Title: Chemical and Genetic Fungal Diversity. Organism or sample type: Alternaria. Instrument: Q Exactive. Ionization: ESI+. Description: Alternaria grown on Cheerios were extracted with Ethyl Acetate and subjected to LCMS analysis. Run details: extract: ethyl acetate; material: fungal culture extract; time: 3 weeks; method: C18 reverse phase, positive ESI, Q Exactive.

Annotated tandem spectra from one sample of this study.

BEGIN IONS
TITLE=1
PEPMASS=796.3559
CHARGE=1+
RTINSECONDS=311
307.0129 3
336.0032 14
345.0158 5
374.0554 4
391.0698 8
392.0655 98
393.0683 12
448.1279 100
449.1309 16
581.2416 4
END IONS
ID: Unknown.

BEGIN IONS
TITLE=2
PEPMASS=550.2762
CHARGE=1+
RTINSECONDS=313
244.0939 11 C7H19NO6P+
362.1172 3
378.2029 34 C17H33NO6P+
379.2061 4
380.2186 60 C17H35NO6P+
381.2219 6
396.2133 35 C17H35NO7P+
397.2170 4
532.2623 3
550.2769 100 precursor
END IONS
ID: Formula C25H44NO10P ([M+H]+), rings plus double bonds: 5. No structure assigned.

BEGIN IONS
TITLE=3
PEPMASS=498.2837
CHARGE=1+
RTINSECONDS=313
123.0437 29 C7H7O2+
147.1165 33 C11H15+
156.1016 41 C8H14NO2+
159.1164 28 C12H15+
185.1321 34 C14H17+
219.1010 29 C13H15O3+
260.1639 46 C16H22NO2+
340.2261 100 C22H30NO2+
358.2366 29 C22H32NO3+
498.2855 45 precursor
END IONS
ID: Ion formula C29H40NO6+; adduct and structure open.

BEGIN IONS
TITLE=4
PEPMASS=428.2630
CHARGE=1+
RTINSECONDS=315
119.0853 43 C9H11+
167.0675 44
203.1425 34 C14H19O+
221.1530 77 C14H21O2+
229.1580 31 C16H21O+
289.1770 92
343.1892 49 C21H27O4+ (loss of CH11NO3)
361.1999 100 C21H29O5+ (loss of CH9NO2)
375.2151 36 C22H31O5+ (loss of 2 H2O + NH3)
379.2102 35 C21H31O6+ (loss of CH7NO)
END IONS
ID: Ion C22H38NO7+, likely [M+NH4]+ of C22H34O7; structure open.

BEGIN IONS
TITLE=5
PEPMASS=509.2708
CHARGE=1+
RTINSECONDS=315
197.0416 6 C7H10NaO5+
198.1120 7
223.0571 7 C9H12NaO5+
285.1817 9 C17H26NaO2+
325.2128 9 C20H30NaO2+
397.2336 29
429.2604 4 C24H38NaO5+ (loss of CH4O4)
459.2340 25
491.2604 22 C25H40NaO8+ (loss of H2O)
509.2710 100 precursor
END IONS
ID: Ion C25H42NaO9+, likely [M+Na]+ of C25H42O9; structure open.

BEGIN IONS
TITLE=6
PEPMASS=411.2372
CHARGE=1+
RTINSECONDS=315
85.0282 63 C4H5O2+
101.0596 38 C5H9O2+
119.0853 56 C9H11+
133.1009 41 C10H13+
145.1008 41 C11H13+
147.1165 43 C11H15+
221.1530 100 C14H21O2+
269.1894 45 C19H25O+
297.1843 46 C20H25O2+
375.2158 38 C22H31O5+ (loss of 2 H2O)
END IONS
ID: Ion C22H35O7+, likely [M+H]+ of C22H34O7; structure open.

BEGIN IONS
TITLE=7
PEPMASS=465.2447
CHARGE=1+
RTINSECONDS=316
74.0964 2
415.2081 55
416.2118 7
433.2183 8 C22H34NaO7+ (loss of CH4O)
446.2210 3
446.2766 2
447.2341 100 C23H36NaO7+ (loss of H2O)
448.2373 14
465.2443 70 precursor
END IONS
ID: Ion C23H38NaO8+, likely [M+Na]+ of C23H38O8; structure open.

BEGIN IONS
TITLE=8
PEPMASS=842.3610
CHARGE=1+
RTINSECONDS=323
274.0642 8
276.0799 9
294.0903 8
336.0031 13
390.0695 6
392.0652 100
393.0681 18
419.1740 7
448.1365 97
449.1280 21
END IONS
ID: Unassigned.

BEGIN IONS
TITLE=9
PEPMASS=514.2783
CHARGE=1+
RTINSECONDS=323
156.1017 28 C8H14NO2+
161.0593 50 C10H9O2+
179.0698 41 C10H11O3+
185.0957 23 C13H13O+
274.1795 25 C17H24NO2+
298.1793 100 C19H24NO2+
338.2104 34 C22H28NO2+
478.2577 21 C29H36NO5+ (loss of 2 H2O)
496.2685 29 C29H38NO6+ (loss of H2O)
514.2790 33 precursor
END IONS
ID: Ion formula C29H40NO7+; adduct and structure open.

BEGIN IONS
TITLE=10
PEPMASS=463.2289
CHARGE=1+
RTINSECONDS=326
199.0573 5 C7H12NaO5+
399.1762 5
406.0811 4
407.0841 5
431.2026 100 C22H32NaO7+ (loss of CH4O)
432.2060 15
445.2180 10 C23H34NaO7+ (loss of H2O)
463.2281 63 precursor
END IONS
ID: Ion C23H36NaO8+, likely [M+Na]+ of C23H36O8; structure open.

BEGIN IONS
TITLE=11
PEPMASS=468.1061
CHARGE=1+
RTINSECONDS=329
148.0390 20 C8H6NO2+
180.0651 13
263.0698 30 C17H11O3+
289.0488 100
290.0523 12
303.0643 73 C19H11O4+
331.0592 35 C20H11O5+
404.0907 18 C26H14NO4+ (loss of CH2O2 + H2O)
432.0854 87 C27H14NO5+ (loss of 2 H2O)
433.0885 15
END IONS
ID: Ion formula C27H18NO7+; adduct and structure open.

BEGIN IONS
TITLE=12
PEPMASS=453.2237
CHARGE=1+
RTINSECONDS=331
165.1268 3 C11H17O+
177.0519 28 C8H10NaO3+
281.1508 6 C17H22NaO2+
299.1610 27 C17H24NaO3+
300.1649 3
379.2232 55 C23H32NaO3+ (loss of C2H2O3)
380.2268 8
417.2239 4
435.2032 3
453.2232 100 precursor
END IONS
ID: Ion C25H34NaO6+, likely [M+Na]+ of C25H34O6; structure open.

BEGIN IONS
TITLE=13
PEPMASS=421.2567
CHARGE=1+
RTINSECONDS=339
95.0490 22 C6H7O+
109.1010 23 C8H13+
119.0853 24 C9H11+
123.0438 87 C7H7O2+
201.0906 27 C13H13O2+
249.1843 25 C16H25O2+
311.1997 24 C21H27O2+
329.2105 20 C21H29O3+ (loss of C3H8O3)
371.2206 100 C23H31O4+ (loss of CH6O2)
403.2472 33 C24H35O5+ (loss of H2O)
END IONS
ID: Best ion formula, uncertain: C24H37O6+.

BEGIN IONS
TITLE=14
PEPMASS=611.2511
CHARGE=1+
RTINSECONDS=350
335.1169 29
374.1043 100
375.1108 14
388.1193 27 C21H15FN5O2+
404.0985 40
406.0934 85 C20H13FN5O4+
414.1720 14
415.1303 16
457.1949 26
528.1675 15 C23H22F2N8O5+•
END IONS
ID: Best formula C29H32F2N8O5 as [M+H]+; not identified further.

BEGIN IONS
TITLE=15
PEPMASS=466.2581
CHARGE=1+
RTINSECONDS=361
81.0698 9 C6H9+
109.1010 11 C8H13+
308.2000 18 C21H26NO+
310.2159 20 C21H28NO+
402.2417 13 C27H32NO2+ (loss of CH2O2 + H2O)
422.2677 29 C27H36NO3+ (loss of CO2)
430.2364 29 C28H32NO3+ (loss of 2 H2O)
448.2469 100 C28H34NO4+ (loss of H2O)
449.2503 18
466.2573 36 precursor
END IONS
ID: Best ion formula, uncertain: C28H36NO5+.

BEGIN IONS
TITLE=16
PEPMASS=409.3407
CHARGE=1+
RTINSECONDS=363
81.0697 9 C6H9+
84.0806 100 C5H10N+
95.0854 9 C7H11+
107.0853 5 C8H11+
109.1009 6 C8H13+
129.1019 71 C6H13N2O+
130.0860 46 C6H12NO2+
147.1124 31 C6H15N2O2+
391.2568 6
409.3413 79 precursor
END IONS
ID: Ion C24H45N2O3+, likely [M+H]+ of C24H44N2O3; structure open. Class: Carboxylic acids and derivatives.

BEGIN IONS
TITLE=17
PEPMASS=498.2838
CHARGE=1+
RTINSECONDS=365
95.0853 26 C7H11+
123.0437 26 C7H7O2+
147.1165 25 C11H15+
156.1016 47 C8H14NO2+
159.1164 25 C12H15+
185.1320 37 C14H17+
260.1639 48 C16H22NO2+
340.2260 100 C22H30NO2+
358.2366 26 C22H32NO3+
498.2838 62 precursor
END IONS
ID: Ion formula C29H40NO6+; adduct and structure open.

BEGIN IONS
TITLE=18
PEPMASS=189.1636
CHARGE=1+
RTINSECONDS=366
91.0540 17 C7H7+ (loss of C7H14)
95.0853 29 C7H11+ (loss of C7H10)
105.0696 27 C8H9+ (loss of C6H12)
119.0853 26 C9H11+ (loss of C5H10)
133.1008 30 C10H13+ (loss of C4H8)
145.1008 17 C11H13+ (loss of C3H8)
147.1164 26 C11H15+ (loss of C3H6)
161.1321 14 C12H17+ (loss of C2H4)
171.1163 28
189.1632 100 precursor
END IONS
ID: Ion formula C14H21+; adduct and structure open.

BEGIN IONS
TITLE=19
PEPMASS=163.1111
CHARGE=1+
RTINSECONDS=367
79.0541 38 C6H7+ (loss of C5H8O)
81.0697 18 C6H9+ (loss of C5H6O)
93.0697 76 C7H9+ (loss of C4H6O)
105.0697 13 C8H9+ (loss of C3H6O)
107.0853 53 C8H11+ (loss of C3H4O)
119.0853 20 C9H11+ (loss of C2H4O)
121.1009 45
135.1166 33 C10H15+ (loss of CO)
145.1009 22 C11H13+ (loss of H2O)
163.1114 100 precursor
END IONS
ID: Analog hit: 3-(2-methylpropyl)-3a,4,5,6-tetrahydro-2-benzofuran-1(3h)-one | CC(C)CC1OC(=O)C2=CCCCC21 | [M+H-H2O]+ | delta -14.0157 | -CH2. That gives C11H15O+. The formula is firmer than the structure.

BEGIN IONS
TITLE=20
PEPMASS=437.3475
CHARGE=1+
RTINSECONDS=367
70.0651 18 C4H8N+
81.0698 4 C6H9+
112.0867 10 C5H10N3+
115.0863 9 C5H11N2O+
116.0704 15 C5H10NO2+
158.0921 32 C6H12N3O2+
175.1186 18 C6H15N4O2+
378.2990 8 C23H40NO3+ (loss of CH5N3)
420.3209 7 C24H42N3O3+ (loss of NH3)
437.3473 100 precursor
END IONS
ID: Ion C24H45N4O3+, likely [M+H]+ of C24H44N4O3; structure open. Class: Carboxylic acids and derivatives.

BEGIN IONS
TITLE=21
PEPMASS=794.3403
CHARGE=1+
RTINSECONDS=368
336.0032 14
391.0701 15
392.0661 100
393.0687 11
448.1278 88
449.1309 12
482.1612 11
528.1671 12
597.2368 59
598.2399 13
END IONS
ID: Unknown.

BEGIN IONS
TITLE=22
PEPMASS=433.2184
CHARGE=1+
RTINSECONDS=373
167.0338 6 C8H7O4+
185.0417 4 C6H10NaO5+
283.0780 4 C11H16NaO7+
336.0041 2
378.0499 4
392.0652 6
401.1908 3
415.2079 25 C22H32NaO6+ (loss of H2O)
416.2112 4
433.2179 100 precursor
END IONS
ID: Ion C22H34NaO7+, likely [M+Na]+ of C22H34O7; structure open.

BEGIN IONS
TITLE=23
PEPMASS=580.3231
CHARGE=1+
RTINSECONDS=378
394.2341 100 C23H33NNaO3+
395.2374 12
426.2601 3
548.2974 34 C31H43NNaO6+ (loss of CH4O)
549.3007 6
580.3229 21 precursor
END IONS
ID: Ion C32H47NNaO7+, likely [M+Na]+ of C32H47NO7; structure open.

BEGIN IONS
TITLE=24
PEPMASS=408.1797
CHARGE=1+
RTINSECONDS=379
81.0698 6 C6H9+
84.0807 6 C5H10N+
109.1010 6 C8H13+
120.0442 29 C7H6NO+
149.1322 6 C11H17+
172.0389 58 C10H6NO2+
190.0495 98 C10H8NO3+
191.0531 6
219.1375 11 C14H19O2+
408.1796 100 precursor
END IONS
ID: Best ion formula, uncertain: C24H26NO5+.

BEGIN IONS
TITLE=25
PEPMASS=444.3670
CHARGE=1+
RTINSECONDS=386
60.0445 100 C2H6NO+
69.0698 15 C5H9+
95.0854 14 C7H11+
188.1278 54 C9H18NO3+
280.1173 23
282.2787 42 C18H36NO+
300.2890 59 C18H38NO2+
409.2722 14
427.2813 13
444.3679 88 precursor
END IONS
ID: Ion formula C25H50NO5+; adduct and structure open.

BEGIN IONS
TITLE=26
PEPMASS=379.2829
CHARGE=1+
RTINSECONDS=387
67.0542 60 C5H7+
81.0697 94 C6H9+
93.0697 30 C7H9+
95.0853 97 C7H11+
109.1010 66 C8H13+
121.1009 40
123.1165 35 C9H15+
147.1165 28 C11H15+
263.2364 35 C18H31O+
379.2846 100 precursor
END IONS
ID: Ion formula C23H39O4+; adduct and structure open.

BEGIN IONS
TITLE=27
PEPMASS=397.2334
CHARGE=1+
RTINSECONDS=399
69.0698 7 C5H9+
81.0697 7 C6H9+
95.0853 6 C7H11+
109.1010 6 C8H13+
133.0604 5
177.0518 23 C8H10NaO3+
207.0623 39 C9H12NaO4+
243.1714 42 C15H24NaO+
253.1947 5 C19H25+
397.2339 100 precursor
END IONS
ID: Ion C23H34NaO4+, likely [M+Na]+ of C23H34O4; structure open.

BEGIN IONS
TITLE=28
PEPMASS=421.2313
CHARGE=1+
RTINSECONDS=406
121.1008 1
141.0882 2 C6H14NaO2+
145.0992 1
146.9814 30 C2H5NaO4P+
147.1164 1
203.0439 6 C6H13NaO4P+
221.0544 11 C6H15NaO5P+
321.1428 28 C12H27NaO6P+
322.1466 2
421.2310 100 precursor
END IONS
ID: Ion C18H39NaO7P+, likely [M+Na]+ of C18H39O7P; structure open. Class: Organic phosphoric acids and derivatives.
Chance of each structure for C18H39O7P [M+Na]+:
Tri(butoxyethyl)phosphate, CCCCOCCOP(=O)(OCCOCCCC)OCCOCCCC 0.17
not listed 0.83

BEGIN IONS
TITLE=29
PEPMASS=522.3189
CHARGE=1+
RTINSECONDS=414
69.0699 10 C5H9+
81.0698 12 C6H9+
83.0854 11 C6H11+
86.0599 14 C4H8NO+
95.0854 14 C7H11+
104.1068 15 C5H14NO+
184.0730 100 C5H15NO4P+
198.1122 41 C10H16NO3+
308.2941 28 C20H38NO+
381.2990 90 C23H41O4+
END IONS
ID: Ion formula C25H49NO8P+; adduct and structure open. Class: Glycerophospholipids.

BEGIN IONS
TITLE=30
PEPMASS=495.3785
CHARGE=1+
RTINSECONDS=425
60.0445 100 C2H6NO+
69.0698 7 C5H9+
81.0697 10 C6H9+
95.0853 11 C7H11+
184.1692 24 C11H22NO+
198.1121 18 C10H16NO3+
280.2627 18 C18H34NO+
298.2733 19 C18H36NO2+
340.2838 8 C20H38NO3+
495.3793 55 precursor
END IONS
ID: Ion C28H51N2O5+, likely [M+H]+ of C28H50N2O5; structure open.

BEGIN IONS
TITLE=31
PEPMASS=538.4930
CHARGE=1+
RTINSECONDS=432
72.0807 2
113.0958 5 C7H13O+
156.1380 2
170.1535 100 C10H20NO+
171.1570 4
184.1692 3
352.3200 5 C22H42NO2+
520.4828 2
521.4677 3
538.4934 89 precursor
END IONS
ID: Ion C32H64N3O3+, likely [M+H]+ of C32H63N3O3; structure open.

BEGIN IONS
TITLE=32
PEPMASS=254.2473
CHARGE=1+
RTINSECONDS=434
57.0701 25 C4H9+
62.0602 37
69.0698 39 C5H9+
81.0698 24 C6H9+
83.0854 49 C6H11+
95.0853 25 C7H11+
97.1010 36 C7H13+
219.2103 36 C16H27+ (loss of H2O + NH3)
237.2208 27 C16H29O+ (loss of NH3)
254.2473 100 precursor
END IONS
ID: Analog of FA 22:1 amide; mass difference -84.0939, -C6H12. So [M+H]+ of C16H31NO. Suggests C6H12 fewer (shorter chain).

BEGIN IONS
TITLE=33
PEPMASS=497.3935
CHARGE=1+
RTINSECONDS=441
60.0445 100 C2H6NO+
170.1535 8 C10H20NO+
184.1692 33 C11H22NO+
198.1121 11 C10H16NO3+
220.0940 9
264.2679 5 C18H34N+
282.2784 22 C18H36NO+
300.2889 21 C18H38NO2+
342.2993 6 C20H40NO3+
497.3940 47 precursor
END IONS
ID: Formula C28H52N2O5 ([M+H]+), rings plus double bonds: 4. No structure assigned.

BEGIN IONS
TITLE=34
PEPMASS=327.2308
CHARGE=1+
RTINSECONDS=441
62.0601 14
145.1008 12 C11H13+
187.1477 17 C14H19+
189.1632 12 C14H21+
235.1475 9
253.1577 12 C18H21O+ (loss of C4H10O)
267.2100 23 C20H27+ (loss of C2H4O2)
277.1942 14 C21H25+ (loss of CH6O2)
295.2047 48 C21H27O+ (loss of CH4O)
327.2307 100 precursor
END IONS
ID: Ion formula C22H31O2+; adduct and structure open.

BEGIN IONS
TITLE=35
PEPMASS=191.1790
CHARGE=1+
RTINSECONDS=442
69.0698 16 C5H9+
81.0697 16 C6H9+
93.0697 16 C7H9+ (loss of C7H14)
95.0853 36 C7H11+ (loss of C7H12)
107.0853 32 C8H11+ (loss of C6H12)
109.1010 52 C8H13+ (loss of C6H10)
121.1009 42
135.1165 54 C10H15+ (loss of C4H8)
174.0546 49
191.1790 100 precursor
END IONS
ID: Ion formula C14H23+; adduct and structure open.

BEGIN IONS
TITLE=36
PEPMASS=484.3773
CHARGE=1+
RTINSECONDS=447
69.0698 11 C5H9+
81.0697 18 C6H9+
95.0854 13 C7H11+
109.1010 15 C8H13+
135.1166 9 C10H15+
165.0907 100 C10H13O2+
205.1219 21 C13H17O2+
217.1219 65 C14H17O2+
231.1374 9 C15H19O2+
423.3246 22 C29H43O2+ (loss of C2H7NO)
END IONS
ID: Best ion formula, uncertain: C31H50NO3+.

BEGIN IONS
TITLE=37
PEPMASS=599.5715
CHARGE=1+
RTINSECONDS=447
62.0602 100 C2H8NO+
81.0697 5 C6H9+
95.0854 7 C7H11+
200.1642 9 C11H22NO2+
283.2625 13 C18H35O2+
300.2890 99 C18H38NO2+
301.2927 9
409.0965 4
410.0893 5
599.5649 6 precursor
END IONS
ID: Ion formula C36H75N2O4+; adduct and structure open.

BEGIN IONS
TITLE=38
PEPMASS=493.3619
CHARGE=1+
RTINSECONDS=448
67.0543 19 C5H7+
69.0698 15 C5H9+
81.0697 22 C6H9+
95.0853 20 C7H11+
109.1010 20 C8H13+
412.3198 32 C27H42NO2+ (loss of CH7NO3)
451.3183 17
457.3416 100 C28H45N2O3+ (loss of 2 H2O)
458.3447 17
475.3527 23 C28H47N2O4+ (loss of H2O)
END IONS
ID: Best ion formula, uncertain: C28H49N2O5+.
